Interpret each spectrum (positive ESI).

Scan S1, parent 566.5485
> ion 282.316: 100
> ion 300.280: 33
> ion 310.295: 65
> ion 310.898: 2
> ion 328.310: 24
The ion is C36H72NO3+. (p = 0.91). Retention 23.4 min.
Annotated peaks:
m/z 282.316 C19H40N+
m/z 300.280 C22H36+•

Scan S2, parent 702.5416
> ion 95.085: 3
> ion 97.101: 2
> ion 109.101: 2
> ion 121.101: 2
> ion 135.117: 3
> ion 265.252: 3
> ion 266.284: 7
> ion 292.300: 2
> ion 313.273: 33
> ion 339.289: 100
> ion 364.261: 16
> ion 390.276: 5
The ion is C39H77NO7P+. (p = 0.99). Retention 21.6 min.
Annotated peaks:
m/z 266.284 C18H36N+
m/z 313.273 C19H37O3+
m/z 339.289 C21H39O3+
m/z 364.261 C18H39NO4P+
m/z 390.276 C20H41NO4P+

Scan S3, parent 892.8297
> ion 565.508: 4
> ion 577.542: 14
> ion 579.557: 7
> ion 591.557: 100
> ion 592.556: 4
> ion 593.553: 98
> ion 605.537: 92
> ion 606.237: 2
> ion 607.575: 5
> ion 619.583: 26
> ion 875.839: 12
The ion is C56H110NO6+. (p = 1.00). Retention 28.7 min.
Annotated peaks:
m/z 605.537 C38H71NO4+•

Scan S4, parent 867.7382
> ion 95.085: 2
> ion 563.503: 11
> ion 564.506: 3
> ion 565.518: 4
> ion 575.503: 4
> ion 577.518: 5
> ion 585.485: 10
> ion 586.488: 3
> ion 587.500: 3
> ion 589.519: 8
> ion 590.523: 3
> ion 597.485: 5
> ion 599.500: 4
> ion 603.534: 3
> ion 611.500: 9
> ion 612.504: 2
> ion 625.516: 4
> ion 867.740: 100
Ion C54H100NaO6+, likely [M+Na]+ of C54H100O6; structure open. (p = 0.95). Retention 27.9 min.
Annotated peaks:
m/z 95.085 C7H11+
m/z 563.503 C36H67O4+
m/z 565.518 C36H69O4+
m/z 575.503 C37H67O4+
m/z 577.518 C37H69O4+
m/z 589.519 C38H69O4+
m/z 597.485 C37H66NaO4+
m/z 603.534 C39H71O4+
m/z 611.500 C38H68NaO4+
m/z 625.516 C39H70NaO4+
m/z 867.740 C54H100NaO6+ precursor

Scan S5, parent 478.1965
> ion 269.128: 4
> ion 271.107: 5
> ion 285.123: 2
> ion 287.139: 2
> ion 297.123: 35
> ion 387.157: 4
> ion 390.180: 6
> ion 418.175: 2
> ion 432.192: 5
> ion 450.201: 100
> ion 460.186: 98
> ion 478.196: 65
The ion is C26H28N3O6+. Class: Tetrapyrroles and derivatives. (p = 1.00). Retention 2.9 min.
Annotated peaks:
m/z 269.128 C16H17N2O2+
m/z 271.107 C15H15N2O3+
m/z 297.123 C17H17N2O3+
m/z 387.157 C25H23O4+ (CH5N3O2 lost)
m/z 390.180 C23H24N3O3+ (C3H4O3 lost)
m/z 432.192 C25H26N3O4+ (CH2O2 lost)
m/z 450.201 C25H28N3O5+ (CO lost)
m/z 460.186 C26H26N3O5+ (H2O lost)
m/z 478.196 C26H28N3O6+ precursor
Candidates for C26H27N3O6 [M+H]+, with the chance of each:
0.06 C=CC1=C(C)C(=O)N=C1C=c1[nH]c(=Cc2[nH]c(C=O)c(C)c2CCC(=O)O)c(CCC(=O)O)c1C (in silico)
0.06 C=CC1=C(C)C(C=c2[nH]c(=Cc3[nH]c(C=O)c(C)c3CCC(=O)O)c(CCC(=O)O)c2C)=NC1=O (in silico)
0.88 other

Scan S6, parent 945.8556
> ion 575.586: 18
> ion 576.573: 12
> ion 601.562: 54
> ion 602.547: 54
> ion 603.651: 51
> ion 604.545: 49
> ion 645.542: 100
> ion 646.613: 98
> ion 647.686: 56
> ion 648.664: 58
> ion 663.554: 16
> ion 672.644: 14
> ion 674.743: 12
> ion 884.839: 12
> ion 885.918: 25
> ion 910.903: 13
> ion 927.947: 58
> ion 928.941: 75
The ion is C59H113N2O6+. Another ion of the same compound would help confirm this. (p = 0.98). Retention 28.5 min.
Annotated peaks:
m/z 575.586 C38H75N2O+
m/z 603.651 C41H83N2+
m/z 645.542 C41H73O5+
m/z 646.613 C42H80NO3+
m/z 648.664 C43H86NO2+
m/z 663.554 C41H75O6+
m/z 884.839 C58H110NO4+ (CH3NO2 lost)

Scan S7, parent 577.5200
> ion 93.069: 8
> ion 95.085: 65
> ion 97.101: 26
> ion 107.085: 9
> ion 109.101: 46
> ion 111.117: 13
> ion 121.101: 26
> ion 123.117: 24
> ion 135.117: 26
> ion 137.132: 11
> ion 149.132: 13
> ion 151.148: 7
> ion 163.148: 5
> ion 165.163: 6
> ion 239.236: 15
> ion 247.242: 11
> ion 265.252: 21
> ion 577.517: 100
Ion C37H69O4+, likely [M+H-H2O]+ of C37H70O5; structure open. (p = 0.95). Retention 27.6 min.
Annotated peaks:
m/z 93.069 C7H9+
m/z 95.085 C7H11+
m/z 97.101 C7H13+
m/z 107.085 C8H11+
m/z 109.101 C8H13+
m/z 111.117 C8H15+
m/z 121.101 C9H13+
m/z 123.117 C9H15+
m/z 135.117 C10H15+
m/z 137.132 C10H17+
m/z 149.132 C11H17+
m/z 151.148 C11H19+
m/z 163.148 C12H19+
m/z 165.163 C12H21+
m/z 239.236 C16H31O+
m/z 247.242 C18H31+
m/z 265.252 C18H33O+
m/z 577.517 C37H69O4+ precursor

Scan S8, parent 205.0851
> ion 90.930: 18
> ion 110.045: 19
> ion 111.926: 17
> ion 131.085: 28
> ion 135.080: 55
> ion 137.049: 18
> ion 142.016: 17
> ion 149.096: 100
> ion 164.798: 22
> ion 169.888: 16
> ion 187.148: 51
The ion is C12H13O3+. (p = 0.90). Retention 6.9 min.
Annotated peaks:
m/z 131.085 C10H11+ (C2H2O3 lost)
m/z 135.080 C9H11O+ (C3H2O2 lost)
m/z 149.096 C10H13O+ (C2O2 lost)
Candidates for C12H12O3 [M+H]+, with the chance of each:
0.16 CC12CCC(=O)C=C1C1C=CC(O1)C2=O
0.06 Cc1c(C)c2ccc(O)c(C)c2oc1=O
0.06 3,5,6-trimethylbenzene-1,2,4-tricarbaldehyde, Cc1c(C)c(C=O)c(C=O)c(C)c1C=O
0.03 6-ethyl-7-hydroxy-4-methyl-2H-chromen-2-one, CCc1cc2c(C)cc(=O)oc2cc1O
0.03 4-ethyl-7-hydroxy-8-methyl-2H-chromen-2-one, CCc1cc(=O)oc2c(C)c(O)ccc12
0.66 other

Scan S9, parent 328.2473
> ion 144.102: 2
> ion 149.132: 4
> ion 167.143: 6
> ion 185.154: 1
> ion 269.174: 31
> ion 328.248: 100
The ion is C18H34NO4+. (p = 1.00). Retention 3.4 min.
Annotated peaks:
m/z 144.102 C7H14NO2+
m/z 149.132 C11H17+
m/z 167.143 C11H19O+
m/z 269.174 C15H25O4+ (C3H9N lost)
m/z 328.248 C18H34NO4+ precursor

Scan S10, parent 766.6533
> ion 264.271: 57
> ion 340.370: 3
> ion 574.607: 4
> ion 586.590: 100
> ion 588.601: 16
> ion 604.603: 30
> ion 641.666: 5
Ion C46H88NO7+, likely [M+H-H2O]+ of C46H89NO8; structure open. (p = 0.93). Retention 23.5 min.
Annotated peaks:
m/z 586.590 C40H76NO+
m/z 604.603 C40H78NO2+

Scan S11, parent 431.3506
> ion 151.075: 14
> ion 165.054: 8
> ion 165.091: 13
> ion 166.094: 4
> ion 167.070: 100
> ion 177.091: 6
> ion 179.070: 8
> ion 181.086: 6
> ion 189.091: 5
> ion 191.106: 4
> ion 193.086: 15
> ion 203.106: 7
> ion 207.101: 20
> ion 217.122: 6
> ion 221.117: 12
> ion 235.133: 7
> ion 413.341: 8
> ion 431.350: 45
The ion is C28H47O3+. (p = 0.99). Retention 15.8 min.
Annotated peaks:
m/z 151.075 C9H11O2+
m/z 165.054 C9H9O3+
m/z 165.091 C10H13O2+
m/z 167.070 C9H11O3+
m/z 177.091 C11H13O2+
m/z 179.070 C10H11O3+
m/z 181.086 C10H13O3+
m/z 189.091 C12H13O2+
m/z 193.086 C11H13O3+
m/z 203.106 C13H15O2+
m/z 207.101 C12H15O3+
m/z 217.122 C14H17O2+
m/z 221.117 C13H17O3+
m/z 235.133 C14H19O3+
m/z 413.341 C28H45O2+ (H2O lost)
m/z 431.350 C28H47O3+ precursor

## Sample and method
Source: Homo sapiens
Acquired on: LTQ Velos ETD
Method: LC-MS/MS lipidomics, positive mode
Clinical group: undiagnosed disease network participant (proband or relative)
Material: blood plasma
Dataset: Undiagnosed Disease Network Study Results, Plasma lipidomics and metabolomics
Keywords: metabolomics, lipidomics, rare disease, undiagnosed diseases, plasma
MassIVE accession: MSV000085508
